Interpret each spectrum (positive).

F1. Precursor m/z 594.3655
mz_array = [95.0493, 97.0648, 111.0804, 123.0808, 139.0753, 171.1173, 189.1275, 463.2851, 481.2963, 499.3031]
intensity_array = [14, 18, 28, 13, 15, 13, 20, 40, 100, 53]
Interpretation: C32H52NO9+; most likely C32H48O9 as [M+NH4]+. No structure assigned. Likely class: Steroids and steroid derivatives. Elutes at 4.3 min.
Chance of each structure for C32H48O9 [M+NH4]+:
CC(=O)OC(C)(C)C=CC(=O)C(C)(O)C1C(O)CC2(C)C3C(O)C=C4C(CC(O)C(O)C4(C)C)C3(C)C(=O)CC12C (0.41)
CC(=O)OC1C(O)C(C(C)(O)C(=O)C=CC(C)(C)O)C2(C)CC(=O)C3(C)C4CC(O)C(O)C(C)(C)C4=CCC3C12C (0.04)
not listed (0.55)

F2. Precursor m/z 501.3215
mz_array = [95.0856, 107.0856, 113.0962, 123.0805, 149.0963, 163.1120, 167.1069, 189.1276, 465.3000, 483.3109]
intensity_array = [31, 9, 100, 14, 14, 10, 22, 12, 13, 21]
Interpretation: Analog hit: Cucurbitacin IIb | CC(C)(O)CCC(=O)C(C)(O)C1C(O)CC2(C)C3CC=C4C(CC(O)C(O)C4(C)C)C3(C)C(=O)CC12C | [M+H-H2O]+ | delta -2.0157 | -H2. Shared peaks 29, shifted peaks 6. Ion formula C30H45O6+. The scaffold is a hypothesis. Elutes at 4.5 min.

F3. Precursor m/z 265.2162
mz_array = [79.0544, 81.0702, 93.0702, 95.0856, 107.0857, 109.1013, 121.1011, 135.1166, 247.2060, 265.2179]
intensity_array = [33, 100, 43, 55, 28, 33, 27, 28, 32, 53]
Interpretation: Ion formula C17H29O2+; adduct and structure open. Likely class: Fatty Acyls. Elutes at 4.5 min.

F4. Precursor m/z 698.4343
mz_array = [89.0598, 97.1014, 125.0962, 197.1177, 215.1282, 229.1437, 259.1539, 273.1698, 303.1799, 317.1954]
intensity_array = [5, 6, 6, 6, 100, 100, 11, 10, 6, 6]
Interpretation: C33H64NO14+; most likely C33H60O14 as [M+NH4]+. No structure assigned. Likely class: Carboxylic acids and derivatives. Elutes at 4.6 min.
Chance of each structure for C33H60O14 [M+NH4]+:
O=C(O)CCCCCCCCC(=O)OCCOCCOCCOCCOCCOCCOCCOC(=O)CCCCCCCC(=O)O (in silico) (0.21)
not listed (0.79)

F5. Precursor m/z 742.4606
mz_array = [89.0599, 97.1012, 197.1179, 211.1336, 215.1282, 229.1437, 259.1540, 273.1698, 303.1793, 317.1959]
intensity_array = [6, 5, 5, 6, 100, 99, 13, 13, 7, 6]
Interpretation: C35H68NO15+; most likely C35H64O15 as [M+NH4]+. No structure assigned. Likely class: Carboxylic acids and derivatives. Elutes at 4.6 min.
Chance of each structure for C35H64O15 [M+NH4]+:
O=C(O)CCCCCCCCC(=O)OCCOCCOCCOCCOCCOCCOCCOCCOC(=O)CCCCCCCC(=O)O (in silico) (0.13)
not listed (0.87)

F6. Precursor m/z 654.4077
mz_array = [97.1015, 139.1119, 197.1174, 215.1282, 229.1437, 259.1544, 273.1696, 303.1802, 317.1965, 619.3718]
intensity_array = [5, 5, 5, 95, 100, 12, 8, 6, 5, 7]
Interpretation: C31H60NO13+; most likely C31H56O13 as [M+NH4]+. No structure assigned. Likely class: Carboxylic acids and derivatives. Elutes at 4.6 min.
Chance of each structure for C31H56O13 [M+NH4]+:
O=C(O)CCCCCCCCC(=O)OCCOCCOCCOCCOCCOCCOC(=O)CCCCCCCC(=O)O (in silico) (0.22)
not listed (0.78)

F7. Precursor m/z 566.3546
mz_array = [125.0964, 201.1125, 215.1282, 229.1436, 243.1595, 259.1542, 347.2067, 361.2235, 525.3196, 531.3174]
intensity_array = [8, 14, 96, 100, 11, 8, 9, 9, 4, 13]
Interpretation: C27H52NO11+; most likely C27H48O11 as [M+NH4]+. No structure assigned. Likely class: Carboxylic acids and derivatives. Elutes at 4.6 min.

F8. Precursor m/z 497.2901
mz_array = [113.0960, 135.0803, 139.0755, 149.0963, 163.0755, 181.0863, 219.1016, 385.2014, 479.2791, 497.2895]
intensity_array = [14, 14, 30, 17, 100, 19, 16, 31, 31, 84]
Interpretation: Ion formula C30H41O6+; adduct and structure open. Likely class: Steroids and steroid derivatives. Possibly formed in the source. Elutes at 4.6 min.

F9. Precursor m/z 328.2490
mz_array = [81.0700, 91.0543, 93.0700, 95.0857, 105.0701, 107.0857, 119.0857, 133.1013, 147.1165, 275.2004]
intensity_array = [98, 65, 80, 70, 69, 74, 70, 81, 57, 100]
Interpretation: Ion formula C18H34NO4+; adduct and structure open. Elutes at 4.7 min.

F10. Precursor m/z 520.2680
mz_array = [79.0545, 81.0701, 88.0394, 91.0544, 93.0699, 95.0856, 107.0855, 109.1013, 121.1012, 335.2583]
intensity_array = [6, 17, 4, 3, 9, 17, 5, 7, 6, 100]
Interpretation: Ion formula C24H43NO9P+; adduct and structure open. Likely class: Glycerophospholipids. Elutes at 4.7 min.

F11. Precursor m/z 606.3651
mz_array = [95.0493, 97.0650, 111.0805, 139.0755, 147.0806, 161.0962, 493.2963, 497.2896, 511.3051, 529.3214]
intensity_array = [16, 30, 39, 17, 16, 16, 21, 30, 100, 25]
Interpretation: C33H52NO9+; most likely C33H48O9 as [M+NH4]+. No structure assigned. Elutes at 4.8 min.

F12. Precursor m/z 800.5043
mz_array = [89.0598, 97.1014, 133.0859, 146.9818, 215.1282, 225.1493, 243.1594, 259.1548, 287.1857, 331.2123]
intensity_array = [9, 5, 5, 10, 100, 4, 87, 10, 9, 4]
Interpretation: Not annotated. Elutes at 4.8 min.

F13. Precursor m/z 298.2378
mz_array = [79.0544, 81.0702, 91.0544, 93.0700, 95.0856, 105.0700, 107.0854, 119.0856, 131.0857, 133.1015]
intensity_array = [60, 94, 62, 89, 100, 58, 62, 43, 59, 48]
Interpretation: Ion formula C17H32NO3+; adduct and structure open. Elutes at 4.8 min.

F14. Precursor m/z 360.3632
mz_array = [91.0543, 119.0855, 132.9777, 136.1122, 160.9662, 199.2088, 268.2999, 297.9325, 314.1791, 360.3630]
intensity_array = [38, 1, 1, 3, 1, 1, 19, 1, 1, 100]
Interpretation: [M]+ of C25H46N: Cetalkonium, CCCCCCCCCCCCCCCC[N+](C)(C)Cc1ccccc1, or an isomer much like it. Likely class: Benzene and substituted derivatives. Elutes at 4.9 min.
Chance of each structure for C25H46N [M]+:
Cetalkonium, CCCCCCCCCCCCCCCC[N+](C)(C)Cc1ccccc1 (0.46)
not listed (0.54)

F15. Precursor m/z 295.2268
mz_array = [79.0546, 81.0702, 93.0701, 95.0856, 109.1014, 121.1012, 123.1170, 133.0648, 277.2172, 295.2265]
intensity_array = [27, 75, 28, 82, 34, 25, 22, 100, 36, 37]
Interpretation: Ion formula C18H31O3+; adduct and structure open. Elutes at 4.9 min.

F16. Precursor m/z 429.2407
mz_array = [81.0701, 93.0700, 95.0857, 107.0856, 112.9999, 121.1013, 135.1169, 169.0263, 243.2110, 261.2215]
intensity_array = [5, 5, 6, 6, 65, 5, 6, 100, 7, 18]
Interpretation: Ion formula C22H38O6P+; adduct and structure open. Another ion of the same compound would help confirm this. Elutes at 5.0 min.

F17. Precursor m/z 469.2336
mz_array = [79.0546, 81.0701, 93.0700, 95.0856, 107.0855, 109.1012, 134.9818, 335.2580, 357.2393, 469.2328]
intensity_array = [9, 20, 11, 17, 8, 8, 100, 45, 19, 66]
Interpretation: C22H39NaO7P+; most likely C22H39O7P as [M+Na]+. No structure assigned. Elutes at 5.0 min.

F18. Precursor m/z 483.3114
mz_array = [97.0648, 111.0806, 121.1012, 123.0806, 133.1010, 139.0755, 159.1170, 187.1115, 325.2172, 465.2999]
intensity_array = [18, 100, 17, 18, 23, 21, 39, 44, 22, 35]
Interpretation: Ion formula C30H43O5+; adduct and structure open. Likely class: Steroids and steroid derivatives. Elutes at 5.0 min.

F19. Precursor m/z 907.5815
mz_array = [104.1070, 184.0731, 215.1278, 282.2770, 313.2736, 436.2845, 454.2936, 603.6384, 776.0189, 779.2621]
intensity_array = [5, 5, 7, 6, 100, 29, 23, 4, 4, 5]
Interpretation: Ion formula C42H89N2O14P2+; adduct and structure open. Likely class: Glycerophospholipids. Elutes at 5.1 min.

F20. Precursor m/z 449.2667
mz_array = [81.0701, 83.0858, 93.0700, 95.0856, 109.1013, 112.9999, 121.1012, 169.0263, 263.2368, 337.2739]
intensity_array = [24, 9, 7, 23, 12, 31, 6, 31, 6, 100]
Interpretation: C22H42O7P+; most likely C22H41O7P as [M+H]+. No structure assigned. Likely class: Glycerophospholipids. Elutes at 5.1 min.
Chance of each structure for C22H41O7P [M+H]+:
CCCCCC=CCC=CCCCCCCCC(=O)OCC(O)COP(=O)(O)OC (0.44)
CCCCCC=CCC=CCCCCCCCC(=O)OC(CO)COP(=O)(O)OC (in silico) (0.05)
not listed (0.51)

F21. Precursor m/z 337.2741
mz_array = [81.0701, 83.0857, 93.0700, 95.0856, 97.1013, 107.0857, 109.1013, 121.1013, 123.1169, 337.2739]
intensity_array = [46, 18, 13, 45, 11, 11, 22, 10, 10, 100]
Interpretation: Ion formula C21H37O3+; adduct and structure open. Elutes at 5.2 min.

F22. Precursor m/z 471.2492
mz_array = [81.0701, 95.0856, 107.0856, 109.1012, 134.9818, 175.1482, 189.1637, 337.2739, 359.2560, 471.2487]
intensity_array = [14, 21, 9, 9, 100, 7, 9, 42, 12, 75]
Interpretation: C22H41NaO7P+; most likely C22H41O7P as [M+Na]+. No structure assigned. Likely class: Glycerophospholipids. Elutes at 5.2 min.
Chance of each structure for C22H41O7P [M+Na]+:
CCCCCC=CCC=CCCCCCCCC(=O)OCC(O)COP(=O)(O)OC (0.43)
CCCCCC=CCC=CCCCCCCCC(=O)OC(CO)COP(=O)(O)OC (in silico) (0.06)
not listed (0.51)

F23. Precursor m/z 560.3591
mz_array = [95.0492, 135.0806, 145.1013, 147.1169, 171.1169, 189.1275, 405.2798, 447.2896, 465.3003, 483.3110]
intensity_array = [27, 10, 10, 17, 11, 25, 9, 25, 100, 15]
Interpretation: C32H50NO7+; most likely C32H46O7 as [M+NH4]+. No structure assigned. Likely class: Steroids and steroid derivatives. Elutes at 5.2 min.
Chance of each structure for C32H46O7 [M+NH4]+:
CC(=O)OC(C)(C)C=CC(=O)C(C)(O)C1C(O)CC2(C)C3CC=C4C(C=C(O)CC4(C)C)C3(C)C(=O)CC12C (0.09)
16-deoxycucurbitacin B, CC(=O)OC(C)(C)C=CC(=O)C(C)(O)C1CCC2(C)C3CC=C4C(CC(O)C(=O)C4(C)C)C3(C)C(=O)CC12C (0.04)
CC(=O)OC(C)(C)C=CC(=O)C(C)C1C(O)CC2(C)C3CC=C4C(CC(O)C(=O)C4(C)C)C3(C)C(=O)CC12C (in silico) (0.03)
not listed (0.84)

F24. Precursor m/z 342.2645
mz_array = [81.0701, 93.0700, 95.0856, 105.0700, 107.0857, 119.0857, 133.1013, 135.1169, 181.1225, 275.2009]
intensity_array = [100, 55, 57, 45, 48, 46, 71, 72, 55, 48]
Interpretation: C19H36NO4+; most likely C19H32O4 as [M+NH4]+. No structure assigned. Elutes at 5.2 min.

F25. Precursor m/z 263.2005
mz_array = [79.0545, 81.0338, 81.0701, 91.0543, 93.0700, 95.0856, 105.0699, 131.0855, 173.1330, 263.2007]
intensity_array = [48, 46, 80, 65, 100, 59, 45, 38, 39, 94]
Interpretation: Ion formula C17H27O2+; adduct and structure open. Elutes at 5.2 min.

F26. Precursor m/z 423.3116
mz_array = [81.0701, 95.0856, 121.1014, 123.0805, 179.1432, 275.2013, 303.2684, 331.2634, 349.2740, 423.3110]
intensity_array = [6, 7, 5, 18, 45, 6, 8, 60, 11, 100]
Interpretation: Ion formula C25H43O5+; adduct and structure open. Elutes at 5.2 min.

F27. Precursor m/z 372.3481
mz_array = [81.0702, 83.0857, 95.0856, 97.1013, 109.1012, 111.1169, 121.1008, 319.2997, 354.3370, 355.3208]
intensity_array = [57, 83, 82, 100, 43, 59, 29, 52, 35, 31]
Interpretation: Ion formula C22H46NO3+; adduct and structure open. Elutes at 5.3 min.

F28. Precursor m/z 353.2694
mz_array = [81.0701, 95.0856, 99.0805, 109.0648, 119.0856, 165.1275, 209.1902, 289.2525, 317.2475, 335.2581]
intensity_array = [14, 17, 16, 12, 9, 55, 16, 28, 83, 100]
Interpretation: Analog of FA 18:2;O; mass difference +56.0262, +C3H4O. (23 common, 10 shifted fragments) That gives C21H36O4 ([M+H]+). Treat the relationship as a lead only. Elutes at 5.3 min.

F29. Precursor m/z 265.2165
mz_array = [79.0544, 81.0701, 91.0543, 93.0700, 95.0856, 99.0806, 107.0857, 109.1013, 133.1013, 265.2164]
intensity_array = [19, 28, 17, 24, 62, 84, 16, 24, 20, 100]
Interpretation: Ion formula C17H29O2+; adduct and structure open. Elutes at 5.4 min.

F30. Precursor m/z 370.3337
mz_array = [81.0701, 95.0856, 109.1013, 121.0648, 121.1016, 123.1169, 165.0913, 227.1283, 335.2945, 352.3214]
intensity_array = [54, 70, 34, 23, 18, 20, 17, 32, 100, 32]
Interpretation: Ion formula C22H44NO3+; adduct and structure open. Elutes at 5.4 min.

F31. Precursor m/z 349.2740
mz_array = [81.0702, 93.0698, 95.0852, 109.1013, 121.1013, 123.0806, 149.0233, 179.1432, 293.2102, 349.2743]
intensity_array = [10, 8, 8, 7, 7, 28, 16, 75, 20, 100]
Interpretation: Ion formula C22H37O3+; adduct and structure open. Elutes at 5.4 min.

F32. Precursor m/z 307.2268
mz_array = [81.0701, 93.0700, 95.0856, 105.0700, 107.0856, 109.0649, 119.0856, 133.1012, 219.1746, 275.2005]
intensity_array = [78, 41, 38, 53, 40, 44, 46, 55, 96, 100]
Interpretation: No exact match. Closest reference: FA 18:2;O3 ([M+H-2H2O]+ 293.2111), shifted by +14.0157 (+CH2). 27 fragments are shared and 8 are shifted. Ion formula C19H31O3+. The formula is firmer than the structure. Elutes at 5.4 min.

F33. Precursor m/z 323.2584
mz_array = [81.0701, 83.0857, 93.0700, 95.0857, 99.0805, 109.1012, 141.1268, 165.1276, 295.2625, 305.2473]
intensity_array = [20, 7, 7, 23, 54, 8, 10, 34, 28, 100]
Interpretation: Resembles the [M+H]+ spectrum of FA 18:2;O (m/z 297.2424); the precursor differs by +C2H2. (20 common, 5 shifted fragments) Ion C20H35O3+, neutral C20H34O3. Treat the relationship as a lead only. Elutes at 5.4 min.

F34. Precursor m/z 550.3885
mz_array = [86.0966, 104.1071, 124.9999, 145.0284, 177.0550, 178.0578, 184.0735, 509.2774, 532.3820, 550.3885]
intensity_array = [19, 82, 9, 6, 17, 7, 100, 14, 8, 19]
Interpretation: Level 3: LPC 20:1 | C28H56NO7P | [M+H]+. The chain is known only by its carbons and double bonds. Elutes at 5.5 min.

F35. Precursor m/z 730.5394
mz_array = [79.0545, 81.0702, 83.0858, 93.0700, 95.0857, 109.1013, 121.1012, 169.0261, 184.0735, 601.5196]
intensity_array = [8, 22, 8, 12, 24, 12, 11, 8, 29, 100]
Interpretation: Ion formula C40H77NO8P+; adduct and structure open. Likely class: Glycerophospholipids. Elutes at 5.5 min.

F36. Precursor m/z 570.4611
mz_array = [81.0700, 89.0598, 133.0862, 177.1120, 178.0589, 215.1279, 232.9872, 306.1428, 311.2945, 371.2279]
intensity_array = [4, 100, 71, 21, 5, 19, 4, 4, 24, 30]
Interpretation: C29H64NO9+; most likely C29H60O9 as [M+NH4]+. No structure assigned. Likely class: Organooxygen compounds. Elutes at 5.6 min.
Chance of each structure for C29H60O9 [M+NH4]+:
CCCCCCCCCCCC(C)OCCOCCOCCOCCOCCOCCOCCOCCO (0.26)
CCCCCCCCCCCCCOCCOCCOCCOCCOCCOCCOCCOCCO (0.14)
CCCCCCCCCCC(CC)OCCOCCOCCOCCOCCOCCOCCOCCO (in silico) (0.04)
CCCCCCC(CCCCCC)OCCOCCOCCOCCOCCOCCOCCOCCO (in silico) (0.03)
not listed (0.53)

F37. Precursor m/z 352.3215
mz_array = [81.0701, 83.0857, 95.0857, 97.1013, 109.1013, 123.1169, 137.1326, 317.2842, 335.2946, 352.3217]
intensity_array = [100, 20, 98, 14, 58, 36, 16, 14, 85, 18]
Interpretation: Ion formula C22H42NO2+; adduct and structure open. Elutes at 5.6 min.

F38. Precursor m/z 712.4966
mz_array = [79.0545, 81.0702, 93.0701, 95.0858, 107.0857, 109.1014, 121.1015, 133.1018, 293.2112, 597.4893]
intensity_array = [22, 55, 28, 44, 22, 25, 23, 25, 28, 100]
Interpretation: Ion formula C39H71NO8P+; adduct and structure open. Likely class: Glycerophospholipids. Elutes at 5.6 min.

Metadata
Source: Cucumis melo
Instrument: Q Exactive
Preparation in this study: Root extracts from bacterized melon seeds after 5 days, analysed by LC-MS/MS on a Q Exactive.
Treatment: uninoculated control
Time: 5 days
Material: seed root
Setting: root position: inicio
Title: Bacterized roots 3
Tags: bacterial interactions
MassIVE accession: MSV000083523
